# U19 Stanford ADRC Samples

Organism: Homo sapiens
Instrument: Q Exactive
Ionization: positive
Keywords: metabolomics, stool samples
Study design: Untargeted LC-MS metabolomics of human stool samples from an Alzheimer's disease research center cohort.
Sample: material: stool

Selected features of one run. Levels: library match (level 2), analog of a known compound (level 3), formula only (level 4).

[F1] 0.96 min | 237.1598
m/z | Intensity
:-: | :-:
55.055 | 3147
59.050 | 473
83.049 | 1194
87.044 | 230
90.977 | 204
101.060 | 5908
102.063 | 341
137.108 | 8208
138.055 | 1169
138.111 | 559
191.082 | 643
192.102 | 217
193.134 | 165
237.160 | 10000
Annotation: Composition C13H21N2O2+; not identified further. (p = 0.99).
Peak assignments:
237.160: C13H21N2O2+ (precursor)
138.055: C7H8NO2+ (loss of C6H13N)
137.108: C8H13N2+
101.060: C5H9O2+
83.049: C5H7O+
59.050: C3H7O+
55.055: C4H7+

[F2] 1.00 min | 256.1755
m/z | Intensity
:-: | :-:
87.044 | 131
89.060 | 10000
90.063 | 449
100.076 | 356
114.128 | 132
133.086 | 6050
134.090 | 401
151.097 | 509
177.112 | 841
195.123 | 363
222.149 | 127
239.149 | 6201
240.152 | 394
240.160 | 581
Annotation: C10H22O6, seen as [M+NH4]+; assigned to pentaethylene glycol, OCCOCCOCCOCCOCCO. Likely class: Organooxygen compounds. (p = 0.91).
Peak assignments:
239.149: C10H23O6+ (loss of NH3)
177.112: C8H17O4+ (loss of C2H9NO2)
151.097: C6H15O4+
133.086: C6H13O3+
89.060: C4H9O2+
Chance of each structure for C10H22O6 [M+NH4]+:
pentaethylene glycol, OCCOCCOCCOCCOCCO 0.91
something else 0.09

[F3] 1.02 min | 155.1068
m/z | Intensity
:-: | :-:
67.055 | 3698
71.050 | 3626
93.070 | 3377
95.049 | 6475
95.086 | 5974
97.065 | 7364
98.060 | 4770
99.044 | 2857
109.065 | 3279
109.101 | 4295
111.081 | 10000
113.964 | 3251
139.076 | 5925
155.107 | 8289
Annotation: Ion C9H15O2+, likely [M+H]+ of C9H14O2; structure open. (p = 0.95).
Peak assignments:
155.107: C9H15O2+ (precursor)
139.076: C8H11O2+ (loss of CH4)
111.081: C7H11O+ (loss of C2H4O)
109.101: C8H13+ (loss of CH2O2)
109.065: C7H9O+ (loss of C2H6O)
99.044: C5H7O2+ (loss of C4H8)
97.065: C6H9O+ (loss of C3H6O)
95.086: C7H11+ (loss of C2H4O2)
95.049: C6H7O+ (loss of C3H8O)
93.070: C7H9+ (loss of C2H6O2)
71.050: C4H7O+ (loss of C5H8O)
67.055: C5H7+ (loss of C4H8O2)
Chance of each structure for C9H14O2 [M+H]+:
4-methyloct-3-ene-2,7-dione, CC(=O)C=C(C)CCC(C)=O 0.06
3-methyloct-3-ene-2,7-dione, CC(=O)CCC=C(C)C(C)=O 0.06
something else 0.88

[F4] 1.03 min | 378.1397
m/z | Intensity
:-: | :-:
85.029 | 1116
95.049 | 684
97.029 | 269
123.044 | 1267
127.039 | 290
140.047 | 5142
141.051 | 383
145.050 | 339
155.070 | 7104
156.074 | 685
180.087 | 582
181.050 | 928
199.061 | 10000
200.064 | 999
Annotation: [M+NH4]+ of C15H20O10: Glucosyringic acid, COc1cc(C(=O)O)cc(OC)c1OC1OC(CO)C(O)C(O)C1O, or an isomer much like it. Likely class: Tannins. (p = 0.94).
Peak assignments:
199.061: C9H11O5+
181.050: C9H9O4+
180.087: C6H14NO5+
155.070: C8H11O3+
140.047: C7H8O3+•
123.044: C7H7O2+
95.049: C6H7O+
85.029: C4H5O2+
Chance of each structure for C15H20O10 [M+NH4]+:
Glucosyringic acid, COc1cc(C(=O)O)cc(OC)c1OC1OC(CO)C(O)C(O)C1O 0.40
Benzoic acid + 1O, 2MeO, O-Hex, COc1cc(C(=O)OC2OC(CO)C(O)C(O)C2O)cc(OC)c1O 0.12
something else 0.48

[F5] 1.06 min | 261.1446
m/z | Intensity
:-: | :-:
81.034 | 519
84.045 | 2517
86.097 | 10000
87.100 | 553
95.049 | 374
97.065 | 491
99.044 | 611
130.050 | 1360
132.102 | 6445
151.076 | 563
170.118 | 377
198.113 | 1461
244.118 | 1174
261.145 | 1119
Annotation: Level 3: C11H20N2O5 | [M+H]+ | gamma-Glutamylleucine or isomer | CC(C)CC(N=C(O)CCC(N)C(=O)O)C(=O)O. Compound class: Organic acids and derivatives / Carboxylic acids and derivatives.
Peak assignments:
261.145: C11H21N2O5+ (precursor)
244.118: C11H18NO5+ (loss of NH3)
198.113: C10H16NO3+ (loss of CH5NO2)
170.118: C9H16NO2+ (loss of C2H5NO3)
132.102: C6H14NO2+
130.050: C5H8NO3+
86.097: C5H12N+
84.045: C4H6NO+

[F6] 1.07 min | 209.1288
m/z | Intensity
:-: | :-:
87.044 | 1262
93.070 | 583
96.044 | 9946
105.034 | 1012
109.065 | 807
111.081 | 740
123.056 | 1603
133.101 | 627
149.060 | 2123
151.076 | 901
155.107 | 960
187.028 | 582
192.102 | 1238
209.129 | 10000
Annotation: Ion formula probably C11H17N2O2+. (p = 0.79).
Peak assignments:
209.129: C11H17N2O2+ (precursor)
192.102: C11H14NO2+ (loss of NH3)
155.107: C9H15O2+ (loss of C2H2N2)
151.076: C9H11O2+ (loss of C2H6N2)
149.060: C9H9O2+ (loss of C2H8N2)
133.101: C10H13+ (loss of CH4N2O2)
123.056: C6H7N2O+ (loss of C5H10O)
111.081: C7H11O+ (loss of C4H6N2O)
109.065: C7H9O+
105.034: C7H5O+
96.044: C5H6NO+
93.070: C7H9+
87.044: C4H7O2+

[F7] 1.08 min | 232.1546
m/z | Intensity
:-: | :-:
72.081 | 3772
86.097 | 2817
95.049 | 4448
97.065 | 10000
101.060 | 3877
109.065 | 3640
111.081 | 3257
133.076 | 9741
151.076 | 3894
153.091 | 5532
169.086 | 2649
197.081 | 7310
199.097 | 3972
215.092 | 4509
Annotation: Composition C11H22NO4+; not identified further. (p = 1.00).
Peak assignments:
169.086: C9H13O3+ (loss of C2H9NO)
153.091: C9H13O2+ (loss of C2H9NO2)
151.076: C9H11O2+ (loss of C2H11NO2)
111.081: C7H11O+
109.065: C7H9O+
101.060: C5H9O2+
97.065: C6H9O+
95.049: C6H7O+

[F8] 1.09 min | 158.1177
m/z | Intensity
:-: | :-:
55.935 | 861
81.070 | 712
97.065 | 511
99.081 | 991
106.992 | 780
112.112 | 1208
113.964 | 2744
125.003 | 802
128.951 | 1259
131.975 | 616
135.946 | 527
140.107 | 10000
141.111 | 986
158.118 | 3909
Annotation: Composition C8H16NO2+; not identified further. (p = 1.00).
Peak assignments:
158.118: C8H16NO2+ (precursor)
140.107: C8H14NO+ (loss of H2O)
112.112: C7H14N+ (loss of CH2O2)
99.081: C6H11O+ (loss of C2H5NO)
97.065: C6H9O+ (loss of C2H7NO)
81.070: C6H9+ (loss of C2H7NO2)

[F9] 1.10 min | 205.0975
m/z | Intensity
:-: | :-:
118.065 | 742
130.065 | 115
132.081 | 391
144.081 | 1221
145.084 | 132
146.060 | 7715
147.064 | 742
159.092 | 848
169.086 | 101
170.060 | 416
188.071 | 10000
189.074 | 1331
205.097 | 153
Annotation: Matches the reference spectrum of Tryptophan. Formula C11H12N2O2, ion [M+H]+, structure NC(Cc1c[nH]c2ccccc12)C(=O)O. The isomer O=C(O)CNCc1c[nH]c2ccccc12 fits about as well. Belongs to Organoheterocyclic compounds / Indoles and derivatives.
Peak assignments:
205.097: C11H13N2O2+ (precursor)
188.071: C11H10NO2+ (loss of NH3)
170.060: C11H8NO+ (loss of H2O + NH3)
159.092: C10H11N2+ (loss of CH2O2)
146.060: C9H8NO+ (loss of C2H5NO)
144.081: C10H10N+ (loss of CH3NO2)
132.081: C9H10N+ (loss of C2H3NO2)
130.065: C9H8N+ (loss of C2H5NO2)
118.065: C8H8N+ (loss of C3H5NO2)

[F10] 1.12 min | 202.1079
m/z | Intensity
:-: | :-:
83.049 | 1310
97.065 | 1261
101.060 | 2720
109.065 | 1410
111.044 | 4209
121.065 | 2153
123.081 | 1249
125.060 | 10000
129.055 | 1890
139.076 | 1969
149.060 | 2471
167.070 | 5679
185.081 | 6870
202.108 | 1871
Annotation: Composition C9H16NO4+; not identified further. (p = 0.99).
Peak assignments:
202.108: C9H16NO4+ (precursor)
185.081: C9H13O4+ (loss of NH3)
167.070: C9H11O3+ (loss of H2O + NH3)
149.060: C9H9O2+ (loss of 2 H2O + NH3)
139.076: C8H11O2+ (loss of CH5NO2)
129.055: C6H9O3+ (loss of C3H7NO)
125.060: C7H9O2+ (loss of C2H7NO2)
123.081: C8H11O+ (loss of CH5NO3)
121.065: C8H9O+ (loss of CH7NO3)
111.044: C6H7O2+ (loss of C3H9NO2)
109.065: C7H9O+ (loss of C2H7NO3)
101.060: C5H9O2+
97.065: C6H9O+
83.049: C5H7O+

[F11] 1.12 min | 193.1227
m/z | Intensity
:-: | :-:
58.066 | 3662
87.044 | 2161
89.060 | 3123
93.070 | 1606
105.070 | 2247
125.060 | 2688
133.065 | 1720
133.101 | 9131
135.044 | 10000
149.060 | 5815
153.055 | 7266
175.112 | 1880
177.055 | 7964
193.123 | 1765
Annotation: Ion C12H17O2+, likely [M+H]+ of C12H16O2; structure open. (p = 0.94).
Peak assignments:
193.123: C12H17O2+ (precursor)
175.112: C12H15O+ (loss of H2O)
149.060: C9H9O2+ (loss of C3H8)
135.044: C8H7O2+ (loss of C4H10)
133.101: C10H13+ (loss of C2H4O2)
133.065: C9H9O+ (loss of C3H8O)
125.060: C7H9O2+ (loss of C5H8)
105.070: C8H9+ (loss of C4H8O2)
93.070: C7H9+
87.044: C4H7O2+

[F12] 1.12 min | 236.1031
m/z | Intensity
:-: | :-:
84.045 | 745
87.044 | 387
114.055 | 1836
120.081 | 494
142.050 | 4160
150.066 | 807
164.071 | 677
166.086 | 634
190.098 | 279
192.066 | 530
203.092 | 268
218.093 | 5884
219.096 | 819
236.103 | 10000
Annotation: Ion C11H14N3O3+, likely [M+H]+ of C11H13N3O3; structure open. (p = 0.74).
Peak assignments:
236.103: C11H14N3O3+ (precursor)
218.093: C11H12N3O2+ (loss of H2O)
192.066: C10H10NO3+ (loss of CH4N2)
190.098: C10H12N3O+ (loss of CH2O2)
166.086: C9H12NO2+ (loss of C2H2N2O)
164.071: C9H10NO2+ (loss of C2H4N2O)
150.066: C7H8N3O+ (loss of C4H6O2)
142.050: C6H8NO3+ (loss of C5H6N2)
120.081: C8H10N+
114.055: C5H8NO2+
87.044: C4H7O2+
84.045: C4H6NO+
Chance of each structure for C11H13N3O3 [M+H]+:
4-[(2-oxo-1,3-dihydrobenzimidazol-5-yl)amino]butanoic acid, O=C(O)CCCNc1ccc2[nH]c(=O)[nH]c2c1 0.17
something else 0.83

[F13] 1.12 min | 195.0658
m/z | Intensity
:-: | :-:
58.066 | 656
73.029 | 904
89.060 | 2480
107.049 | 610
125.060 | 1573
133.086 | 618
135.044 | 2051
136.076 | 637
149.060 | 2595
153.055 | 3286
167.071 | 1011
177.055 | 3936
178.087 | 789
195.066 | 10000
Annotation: Composition C10H11O4+; not identified further. (p = 1.00).
Peak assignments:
195.066: C10H11O4+ (precursor)
177.055: C10H9O3+ (loss of H2O)
167.071: C9H11O3+ (loss of CO)
153.055: C8H9O3+ (loss of C2H2O)
149.060: C9H9O2+ (loss of CH2O2)
135.044: C8H7O2+ (loss of C2H4O2)
125.060: C7H9O2+ (loss of C3H2O2)
107.049: C7H7O+ (loss of C3H4O3)
73.029: C3H5O2+

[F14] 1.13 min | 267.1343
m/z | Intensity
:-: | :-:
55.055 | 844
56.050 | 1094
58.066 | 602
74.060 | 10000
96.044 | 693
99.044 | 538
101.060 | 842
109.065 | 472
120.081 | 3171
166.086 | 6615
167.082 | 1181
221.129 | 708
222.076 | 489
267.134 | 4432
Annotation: Formula C13H18N2O4, ion [M+H]+. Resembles H-Thr-Phe-OH (CC(O)C(N)C(=O)NC(Cc1ccccc1)C(=O)O) but not peak for peak; possibly an isomer. Compound class: Organic acids and derivatives > Carboxylic acids and derivatives.
Peak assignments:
267.134: C13H19N2O4+ (precursor)
221.129: C12H17N2O2+ (loss of CH2O2)
166.086: C9H12NO2+
120.081: C8H10N+
74.060: C3H8NO+
58.066: C3H8N+
56.050: C3H6N+

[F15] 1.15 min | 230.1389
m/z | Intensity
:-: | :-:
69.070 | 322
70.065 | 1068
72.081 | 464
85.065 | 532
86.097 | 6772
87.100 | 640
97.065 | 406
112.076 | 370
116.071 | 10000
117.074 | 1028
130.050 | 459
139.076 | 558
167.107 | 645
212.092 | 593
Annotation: Composition C11H20NO4+; not identified further. Likely class: Carboxylic acids and derivatives. (p = 1.00).
Peak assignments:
167.107: C10H15O2+ (loss of CH5NO2)
139.076: C8H11O2+ (loss of C3H9NO2)
130.050: C5H8NO3+
116.071: C5H10NO2+
97.065: C6H9O+
86.097: C5H12N+
85.065: C5H9O+
72.081: C4H10N+
70.065: C4H8N+

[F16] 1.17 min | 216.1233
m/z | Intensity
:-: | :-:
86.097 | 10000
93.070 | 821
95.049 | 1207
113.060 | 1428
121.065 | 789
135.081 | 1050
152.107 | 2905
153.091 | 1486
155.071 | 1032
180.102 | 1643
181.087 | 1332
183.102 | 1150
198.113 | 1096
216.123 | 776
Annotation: Composition C10H18NO4+; not identified further. (p = 1.00).
Peak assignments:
216.123: C10H18NO4+ (precursor)
198.113: C10H16NO3+ (loss of H2O)
181.087: C10H13O3+ (loss of H2O + NH3)
180.102: C10H14NO2+ (loss of 2 H2O)
155.071: C8H11O3+ (loss of C2H7NO)
153.091: C9H13O2+ (loss of CH5NO2)
152.107: C9H14NO+ (loss of CH2O2 + H2O)
135.081: C9H11O+ (loss of CH7NO3)
121.065: C8H9O+ (loss of C2H9NO3)
113.060: C6H9O2+
95.049: C6H7O+
93.070: C7H9+
86.097: C5H12N+

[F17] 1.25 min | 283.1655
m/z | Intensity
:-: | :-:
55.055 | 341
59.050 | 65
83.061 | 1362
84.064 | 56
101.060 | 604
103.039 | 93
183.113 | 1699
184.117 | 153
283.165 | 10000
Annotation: Ion formula probably C14H23N2O4+. (p = 0.62).
Peak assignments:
283.165: C14H23N2O4+ (precursor)
183.113: C9H15N2O2+
103.039: C4H7O3+
101.060: C5H9O2+
83.061: C4H7N2+
55.055: C4H7+
Chance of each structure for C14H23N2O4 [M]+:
Cc1n(CCCCC(=O)O)cc[n+]1CCCCC(=O)O (in silico) 0.16
something else 0.84

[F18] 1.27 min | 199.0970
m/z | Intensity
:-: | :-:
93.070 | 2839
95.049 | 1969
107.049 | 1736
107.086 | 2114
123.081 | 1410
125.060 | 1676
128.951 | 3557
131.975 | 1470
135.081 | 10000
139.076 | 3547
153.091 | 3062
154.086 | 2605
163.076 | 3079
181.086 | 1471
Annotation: Ion C10H15O4+, likely [M+H]+ of C10H14O4; structure open. (p = 0.97).
Peak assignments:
181.086: C10H13O3+ (loss of H2O)
163.076: C10H11O2+ (loss of 2 H2O)
153.091: C9H13O2+ (loss of CH2O2)
139.076: C8H11O2+ (loss of C2H4O2)
135.081: C9H11O+ (loss of CH2O2 + H2O)
125.060: C7H9O2+ (loss of C3H6O2)
123.081: C8H11O+ (loss of C2H4O3)
107.086: C8H11+ (loss of C2H4O4)
107.049: C7H7O+ (loss of C3H8O3)
95.049: C6H7O+
93.070: C7H9+

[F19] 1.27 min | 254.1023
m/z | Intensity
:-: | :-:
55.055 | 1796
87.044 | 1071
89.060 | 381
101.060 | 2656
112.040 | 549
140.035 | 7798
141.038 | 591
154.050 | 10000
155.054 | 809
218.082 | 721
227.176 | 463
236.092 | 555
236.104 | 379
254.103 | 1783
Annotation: Composition C12H16NO5+; not identified further. (p = 0.99).
Peak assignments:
254.103: C12H16NO5+ (precursor)
236.092: C12H14NO4+ (loss of H2O)
218.082: C12H12NO3+ (loss of 2 H2O)
154.050: C7H8NO3+
140.035: C6H6NO3+
112.040: C5H6NO2+
101.060: C5H9O2+
87.044: C4H7O2+
55.055: C4H7+

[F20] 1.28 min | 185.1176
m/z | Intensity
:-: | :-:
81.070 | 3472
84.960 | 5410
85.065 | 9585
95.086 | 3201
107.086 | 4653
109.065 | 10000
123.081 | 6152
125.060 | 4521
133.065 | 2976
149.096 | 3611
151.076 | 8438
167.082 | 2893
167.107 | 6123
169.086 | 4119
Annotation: Ion C10H17O3+, likely [M+H]+ of C10H16O3; structure open. (p = 0.85).
Peak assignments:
169.086: C9H13O3+ (loss of CH4)
167.107: C10H15O2+ (loss of H2O)
151.076: C9H11O2+ (loss of CH6O)
149.096: C10H13O+ (loss of 2 H2O)
133.065: C9H9O+ (loss of CH8O2)
125.060: C7H9O2+ (loss of C3H8O)
123.081: C8H11O+ (loss of C2H6O2)
109.065: C7H9O+ (loss of C3H8O2)
107.086: C8H11+ (loss of C2H6O3)
95.086: C7H11+ (loss of C3H6O3)
85.065: C5H9O+
81.070: C6H9+

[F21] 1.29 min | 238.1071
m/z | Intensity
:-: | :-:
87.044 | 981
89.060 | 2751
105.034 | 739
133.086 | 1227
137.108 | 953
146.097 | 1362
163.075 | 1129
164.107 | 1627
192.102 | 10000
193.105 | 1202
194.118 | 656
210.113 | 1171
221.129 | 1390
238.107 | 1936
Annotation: Ion C12H16NO4+, likely [M+H]+ of C12H15NO4; structure open. (p = 0.95).
Peak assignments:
238.107: C12H16NO4+ (precursor)
210.113: C11H16NO3+ (loss of CO)
194.118: C11H16NO2+ (loss of CO2)
192.102: C11H14NO2+ (loss of CH2O2)
164.107: C10H14NO+ (loss of C2H2O3)
163.075: C10H11O2+ (loss of C2H5NO2)
146.097: C10H12N+ (loss of C2H4O4)
133.086: C6H13O3+
105.034: C7H5O+
89.060: C4H9O2+
87.044: C4H7O2+

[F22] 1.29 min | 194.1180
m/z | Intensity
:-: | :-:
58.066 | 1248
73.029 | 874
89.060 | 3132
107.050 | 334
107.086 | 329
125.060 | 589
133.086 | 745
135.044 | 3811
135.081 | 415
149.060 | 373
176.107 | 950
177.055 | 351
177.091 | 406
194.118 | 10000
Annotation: Composition C11H16NO2+; not identified further. (p = 0.93).
Peak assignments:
194.118: C11H16NO2+ (precursor)
177.091: C11H13O2+ (loss of NH3)
176.107: C11H14NO+ (loss of H2O)
149.060: C9H9O2+ (loss of C2H7N)
135.081: C9H11O+ (loss of C2H5NO)
135.044: C8H7O2+ (loss of C3H9N)
125.060: C7H9O2+ (loss of C4H7N)
107.086: C8H11+ (loss of C3H5NO2)
107.050: C7H7O+ (loss of C4H9NO)
73.029: C3H5O2+
58.066: C3H8N+

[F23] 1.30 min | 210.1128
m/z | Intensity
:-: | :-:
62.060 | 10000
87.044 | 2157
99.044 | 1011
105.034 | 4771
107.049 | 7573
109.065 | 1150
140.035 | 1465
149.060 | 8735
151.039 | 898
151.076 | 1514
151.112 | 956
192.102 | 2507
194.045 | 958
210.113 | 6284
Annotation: Ion C11H16NO3+, likely [M+H]+ of C11H15NO3; structure open. (p = 0.95).
Peak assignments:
210.113: C11H16NO3+ (precursor)
192.102: C11H14NO2+ (loss of H2O)
151.112: C10H15O+ (loss of CHNO2)
151.076: C9H11O2+ (loss of C2H5NO)
151.039: C8H7O3+ (loss of C3H9N)
149.060: C9H9O2+ (loss of C2H7NO)
140.035: C6H6NO3+ (loss of C5H10)
109.065: C7H9O+
107.049: C7H7O+
105.034: C7H5O+
99.044: C5H7O2+
87.044: C4H7O2+
62.060: C2H8NO+
Chance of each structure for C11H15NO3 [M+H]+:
NCCOC(=O)CCc1ccccc1O 0.25
N-(2-hydroxyethyl)-3-(4-hydroxyphenyl)propanamide, O=C(CCc1ccc(O)cc1)NCCO 0.04
NCCOC(=O)CCc1ccc(O)cc1 (in silico) 0.03
something else 0.68

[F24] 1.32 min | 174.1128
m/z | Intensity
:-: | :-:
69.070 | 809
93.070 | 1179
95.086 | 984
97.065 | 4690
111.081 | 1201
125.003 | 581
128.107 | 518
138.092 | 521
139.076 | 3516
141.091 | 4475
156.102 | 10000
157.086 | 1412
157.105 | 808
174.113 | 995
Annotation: Composition C8H16NO3+; not identified further. (p = 0.94).
Peak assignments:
174.113: C8H16NO3+ (precursor)
157.086: C8H13O3+ (loss of NH3)
156.102: C8H14NO2+ (loss of H2O)
139.076: C8H11O2+ (loss of H2O + NH3)
138.092: C8H12NO+ (loss of 2 H2O)
128.107: C7H14NO+ (loss of CH2O2)
111.081: C7H11O+ (loss of CH5NO2)
97.065: C6H9O+ (loss of C2H7NO2)
95.086: C7H11+ (loss of CH5NO3)
93.070: C7H9+ (loss of CH7NO3)
69.070: C5H9+

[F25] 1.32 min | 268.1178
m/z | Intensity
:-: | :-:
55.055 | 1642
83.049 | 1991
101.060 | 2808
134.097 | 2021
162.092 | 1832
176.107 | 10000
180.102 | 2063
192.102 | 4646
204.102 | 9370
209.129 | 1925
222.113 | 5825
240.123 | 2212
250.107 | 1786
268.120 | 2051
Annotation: Composition C13H18NO5+; not identified further. (p = 0.99).
Peak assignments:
268.120: C13H18NO5+ (precursor)
250.107: C13H16NO4+ (loss of H2O)
240.123: C12H18NO4+ (loss of CO)
222.113: C12H16NO3+ (loss of CH2O2)
204.102: C12H14NO2+ (loss of CH2O2 + H2O)
192.102: C11H14NO2+ (loss of C2H4O3)
180.102: C10H14NO2+ (loss of C3H4O3)
176.107: C11H14NO+ (loss of C2H4O4)
162.092: C10H12NO+
134.097: C9H12N+
101.060: C5H9O2+
83.049: C5H7O+
55.055: C4H7+

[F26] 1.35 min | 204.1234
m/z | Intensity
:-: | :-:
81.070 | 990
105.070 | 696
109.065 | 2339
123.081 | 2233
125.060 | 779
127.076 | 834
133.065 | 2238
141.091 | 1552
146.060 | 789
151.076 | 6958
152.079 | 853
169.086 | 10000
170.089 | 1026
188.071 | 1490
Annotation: Composition C9H18NO4+; not identified further. (p = 1.00).
Peak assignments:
169.086: C9H13O3+ (loss of H2O + NH3)
151.076: C9H11O2+ (loss of 2 H2O + NH3)
141.091: C8H13O2+ (loss of CH5NO2)
133.065: C9H9O+ (loss of H9NO3)
127.076: C7H11O2+ (loss of C2H7NO2)
125.060: C7H9O2+ (loss of C2H9NO2)
123.081: C8H11O+ (loss of CH7NO3)
109.065: C7H9O+ (loss of C2H9NO3)
105.070: C8H9+ (loss of CH9NO4)
81.070: C6H9+

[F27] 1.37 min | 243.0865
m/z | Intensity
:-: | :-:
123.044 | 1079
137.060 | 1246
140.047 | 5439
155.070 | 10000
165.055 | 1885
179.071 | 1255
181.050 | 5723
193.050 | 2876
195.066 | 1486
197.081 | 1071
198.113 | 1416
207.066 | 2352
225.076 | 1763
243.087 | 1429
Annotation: Ion C11H15O6+, likely [M+H]+ of C11H14O6; structure open. Likely class: Organooxygen compounds. (p = 0.98).
Peak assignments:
243.087: C11H15O6+ (precursor)
225.076: C11H13O5+ (loss of H2O)
207.066: C11H11O4+ (loss of 2 H2O)
197.081: C10H13O4+ (loss of CH2O2)
195.066: C10H11O4+ (loss of CH4O2)
193.050: C10H9O4+ (loss of CH6O2)
181.050: C9H9O4+ (loss of C2H6O2)
179.071: C10H11O3+ (loss of CH2O2 + H2O)
165.055: C9H9O3+ (loss of C2H6O3)
155.070: C8H11O3+ (loss of C3H4O3)
140.047: C7H8O3+•
137.060: C8H9O2+
123.044: C7H7O2+
Chance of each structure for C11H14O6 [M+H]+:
2,3-dihydroxy-1-(4-hydroxy-3,5-dimethoxyphenyl)propan-1-one, COc1cc(C(=O)C(O)CO)cc(OC)c1O 0.48
methyl 2-hydroxy-2-(4-hydroxy-3,5-dimethoxyphenyl)acetate, COC(=O)C(O)c1cc(OC)c(O)c(OC)c1 0.04
something else 0.48

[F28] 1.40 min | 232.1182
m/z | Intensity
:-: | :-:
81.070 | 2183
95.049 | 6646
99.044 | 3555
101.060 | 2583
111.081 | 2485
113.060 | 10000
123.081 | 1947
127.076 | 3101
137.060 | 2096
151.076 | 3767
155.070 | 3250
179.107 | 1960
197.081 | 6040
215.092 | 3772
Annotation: Ion C10H18NO5+, likely [M+NH4]+ of C10H14O5; structure open. (p = 0.94).
Peak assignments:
215.092: C10H15O5+ (loss of NH3)
197.081: C10H13O4+ (loss of H2O + NH3)
155.070: C8H11O3+ (loss of C2H7NO2)
151.076: C9H11O2+ (loss of CH7NO3)
137.060: C8H9O2+ (loss of C2H9NO3)
127.076: C7H11O2+
123.081: C8H11O+
113.060: C6H9O2+
111.081: C7H11O+
101.060: C5H9O2+
99.044: C5H7O2+
95.049: C6H7O+
81.070: C6H9+

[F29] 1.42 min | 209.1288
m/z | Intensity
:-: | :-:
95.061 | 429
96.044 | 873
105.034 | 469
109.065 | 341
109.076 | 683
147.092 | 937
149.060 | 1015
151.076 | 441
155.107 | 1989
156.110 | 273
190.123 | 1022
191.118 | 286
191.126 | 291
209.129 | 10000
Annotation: Composition C11H17N2O2+; not identified further. (p = 0.94).
Peak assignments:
209.129: C11H17N2O2+ (precursor)
191.118: C11H15N2O+ (loss of H2O)
155.107: C9H15O2+ (loss of C2H2N2)
151.076: C9H11O2+ (loss of C2H6N2)
149.060: C9H9O2+ (loss of C2H8N2)
147.092: C9H11N2+ (loss of C2H6O2)
109.076: C6H9N2+
109.065: C7H9O+
105.034: C7H5O+
96.044: C5H6NO+
95.061: C5H7N2+

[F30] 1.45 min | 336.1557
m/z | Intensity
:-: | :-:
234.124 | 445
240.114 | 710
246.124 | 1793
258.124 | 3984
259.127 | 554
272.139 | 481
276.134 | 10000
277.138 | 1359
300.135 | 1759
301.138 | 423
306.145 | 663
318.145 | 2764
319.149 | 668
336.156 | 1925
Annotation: Ion C16H22N3O5+, likely [M+H]+ of C16H21N3O5; structure open. (p = 0.95).
Peak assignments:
336.156: C16H22N3O5+ (precursor)
318.145: C16H20N3O4+ (loss of H2O)
306.145: C15H20N3O4+ (loss of CH2O)
300.135: C16H18N3O3+ (loss of 2 H2O)
276.134: C14H18N3O3+ (loss of C2H4O2)
272.139: C15H18N3O2+ (loss of CH2O2 + H2O)
258.124: C14H16N3O2+ (loss of C2H6O3)
246.124: C13H16N3O2+ (loss of C3H6O3)
240.114: C14H14N3O+ (loss of C2H8O4)
234.124: C12H16N3O2+
